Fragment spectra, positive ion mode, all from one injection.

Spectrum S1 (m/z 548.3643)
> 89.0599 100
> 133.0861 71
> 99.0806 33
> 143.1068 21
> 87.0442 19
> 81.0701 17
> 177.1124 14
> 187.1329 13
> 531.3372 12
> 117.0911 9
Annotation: C24H54NO12+; most likely C24H50O12 as [M+NH4]+. No structure assigned. Estimated probability 0.98. tR 306 s.
Fragment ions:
81.0701: C6H9+
87.0442: C4H7O2+
89.0599: C4H9O2+
99.0806: C6H11O+
117.0911: C6H13O2+
133.0861: C6H13O3+
143.1068: C8H15O2+
177.1124: C8H17O4+
187.1329: C10H19O3+
531.3372: C24H51O12+ loss of NH3

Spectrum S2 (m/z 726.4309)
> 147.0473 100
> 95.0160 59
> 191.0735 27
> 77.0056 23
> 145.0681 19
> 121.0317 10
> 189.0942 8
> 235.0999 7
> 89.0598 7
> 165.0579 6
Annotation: No confident match or formula. tR 300 s.

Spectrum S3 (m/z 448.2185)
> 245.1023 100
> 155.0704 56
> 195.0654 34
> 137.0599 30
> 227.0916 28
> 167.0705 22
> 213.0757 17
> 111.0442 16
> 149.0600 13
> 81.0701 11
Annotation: C20H34NO10+; most likely C20H30O10 as [M+NH4]+. No structure assigned. Estimated probability 0.94. tR 301 s.
Fragment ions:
81.0701: C6H9+
111.0442: C6H7O2+
137.0599: C8H9O2+
149.0600: C9H9O2+
155.0704: C8H11O3+
167.0705: C9H11O3+
195.0654: C10H11O4+
213.0757: C10H13O5+
227.0916: C11H15O5+
245.1023: C11H17O6+

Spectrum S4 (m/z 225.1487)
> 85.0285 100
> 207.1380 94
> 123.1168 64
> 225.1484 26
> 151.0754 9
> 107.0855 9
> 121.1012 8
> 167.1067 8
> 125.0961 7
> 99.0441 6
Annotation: C13H21O3+; most likely C13H20O3 as [M+H]+. No structure assigned. Estimated probability 0.96. tR 302 s.
Fragment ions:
85.0285: C4H5O2+ loss of C9H16O
99.0441: C5H7O2+ loss of C8H14O
107.0855: C8H11+ loss of C5H10O3
121.1012: C9H13+ loss of C4H8O3
123.1168: C9H15+ loss of C4H6O3
125.0961: C8H13O+ loss of C5H8O2
151.0754: C9H11O2+ loss of C4H10O
167.1067: C10H15O2+ loss of C3H6O
207.1380: C13H19O2+ loss of H2O
225.1484: C13H21O3+ (precursor)

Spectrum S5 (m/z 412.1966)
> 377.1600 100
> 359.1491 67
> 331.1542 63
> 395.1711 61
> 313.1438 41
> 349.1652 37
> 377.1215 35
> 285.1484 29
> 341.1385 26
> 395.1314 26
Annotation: C20H30NO8+; most likely C20H26O8 as [M+NH4]+. No structure assigned. Estimated probability 0.96. tR 304 s.
Fragment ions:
285.1484: C18H21O3+ loss of C2H9NO5
313.1438: C19H21O4+ loss of CH9NO4
331.1542: C19H23O5+ loss of CH7NO3
341.1385: C20H21O5+ loss of H9NO3
349.1652: C19H25O6+ loss of CH5NO2
359.1491: C20H23O6+ loss of 2 H2O + NH3
377.1600: C20H25O7+ loss of H2O + NH3
395.1711: C20H27O8+ loss of NH3

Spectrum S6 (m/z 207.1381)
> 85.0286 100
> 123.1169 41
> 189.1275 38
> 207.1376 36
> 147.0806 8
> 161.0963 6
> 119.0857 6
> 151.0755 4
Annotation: Composition C13H19O2+; not identified further. Estimated probability 1.00. tR 303 s.
Fragment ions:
85.0286: C4H5O2+ loss of C9H14
119.0857: C9H11+ loss of C4H8O2
123.1169: C9H15+ loss of C4H4O2
147.0806: C10H11O+ loss of C3H8O
151.0755: C9H11O2+ loss of C4H8
161.0963: C11H13O+ loss of C2H6O
189.1275: C13H17O+ loss of H2O
207.1376: C13H19O2+ (precursor)

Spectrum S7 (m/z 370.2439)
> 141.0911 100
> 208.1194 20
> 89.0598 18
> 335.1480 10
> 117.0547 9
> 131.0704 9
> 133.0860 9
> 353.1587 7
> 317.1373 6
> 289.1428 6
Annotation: C16H36NO8+; most likely C16H32O8 as [M+NH4]+. No structure assigned. Estimated probability 0.92. tR 313 s.
Fragment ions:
89.0598: C4H9O2+
117.0547: C5H9O3+
131.0704: C6H11O3+
133.0860: C6H13O3+
141.0911: C8H13O2+

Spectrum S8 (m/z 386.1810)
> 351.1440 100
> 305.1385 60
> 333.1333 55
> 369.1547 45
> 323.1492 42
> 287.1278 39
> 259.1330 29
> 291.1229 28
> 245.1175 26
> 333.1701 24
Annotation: C18H28NO8+; most likely C18H24O8 as [M+NH4]+. No structure assigned. Estimated probability 0.99. tR 306 s.
Fragment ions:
245.1175: C15H17O3+ loss of C3H11NO5
259.1330: C16H19O3+ loss of C2H9NO5
287.1278: C17H19O4+ loss of CH9NO4
291.1229: C16H19O5+ loss of C2H9NO3
305.1385: C17H21O5+ loss of CH7NO3
323.1492: C17H23O6+ loss of CH5NO2
333.1333: C18H21O6+ loss of 2 H2O + NH3
351.1440: C18H23O7+ loss of H2O + NH3
369.1547: C18H25O8+ loss of NH3

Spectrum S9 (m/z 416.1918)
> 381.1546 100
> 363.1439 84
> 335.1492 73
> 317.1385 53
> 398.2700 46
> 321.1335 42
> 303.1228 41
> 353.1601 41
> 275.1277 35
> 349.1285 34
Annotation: Composition C19H30NO9+; not identified further. Estimated probability 0.99. tR 303 s.
Fragment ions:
275.1277: C16H19O4+ loss of C3H11NO5
303.1228: C17H19O5+ loss of C2H11NO4
317.1385: C18H21O5+ loss of CH9NO4
321.1335: C17H21O6+ loss of C2H9NO3
335.1492: C18H23O6+ loss of CH7NO3
349.1285: C18H21O7+ loss of CH9NO2
353.1601: C18H25O7+ loss of CH5NO2
363.1439: C19H23O7+ loss of 2 H2O + NH3
381.1546: C19H25O8+ loss of H2O + NH3

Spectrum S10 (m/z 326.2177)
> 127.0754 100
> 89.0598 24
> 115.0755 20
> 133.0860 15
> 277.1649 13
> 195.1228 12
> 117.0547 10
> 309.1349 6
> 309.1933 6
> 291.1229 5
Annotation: C14H32NO7+; most likely C14H28O7 as [M+NH4]+. No structure assigned. Estimated probability 0.99. tR 310 s.
Fragment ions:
89.0598: C4H9O2+
115.0755: C6H11O2+
117.0547: C5H9O3+
127.0754: C7H11O2+ loss of C7H21NO5
133.0860: C6H13O3+ loss of C8H19NO4
195.1228: C8H19O5+ loss of C6H13NO2
277.1649: C13H25O6+ loss of CH7NO

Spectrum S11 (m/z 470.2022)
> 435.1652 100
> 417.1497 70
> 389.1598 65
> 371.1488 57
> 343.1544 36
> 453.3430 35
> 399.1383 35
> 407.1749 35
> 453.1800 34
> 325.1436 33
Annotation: C22H32NO10+; most likely C22H28O10 as [M+NH4]+. No structure assigned. Estimated probability 0.94. tR 304 s.
Fragment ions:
325.1436: C20H21O4+ loss of C2H11NO6
343.1544: C20H23O5+ loss of C2H9NO5
371.1488: C21H23O6+ loss of CH9NO4
389.1598: C21H25O7+ loss of CH7NO3
435.1652: C22H27O9+ loss of H2O + NH3

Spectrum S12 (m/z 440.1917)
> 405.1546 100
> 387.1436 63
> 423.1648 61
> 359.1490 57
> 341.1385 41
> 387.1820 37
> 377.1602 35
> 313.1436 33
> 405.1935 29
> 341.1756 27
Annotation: C21H30NO9+; most likely C21H26O9 as [M+NH4]+. No structure assigned. Estimated probability 0.99. tR 310 s.
Fragment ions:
313.1436: C19H21O4+ loss of C2H9NO5
341.1385: C20H21O5+ loss of CH9NO4
359.1490: C20H23O6+ loss of CH7NO3
377.1602: C20H25O7+ loss of CH5NO2
387.1436: C21H23O7+ loss of 2 H2O + NH3
405.1546: C21H25O8+ loss of H2O + NH3
423.1648: C21H27O9+ loss of NH3

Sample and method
Source given for the study: Ocean Environmental Samples
Mass spectrometer: Q Exactive
Study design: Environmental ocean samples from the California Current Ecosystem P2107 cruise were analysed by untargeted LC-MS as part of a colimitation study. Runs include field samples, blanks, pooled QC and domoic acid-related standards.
Run details: method: Q Exactive
Study: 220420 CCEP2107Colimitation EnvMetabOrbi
Tags: Ocean
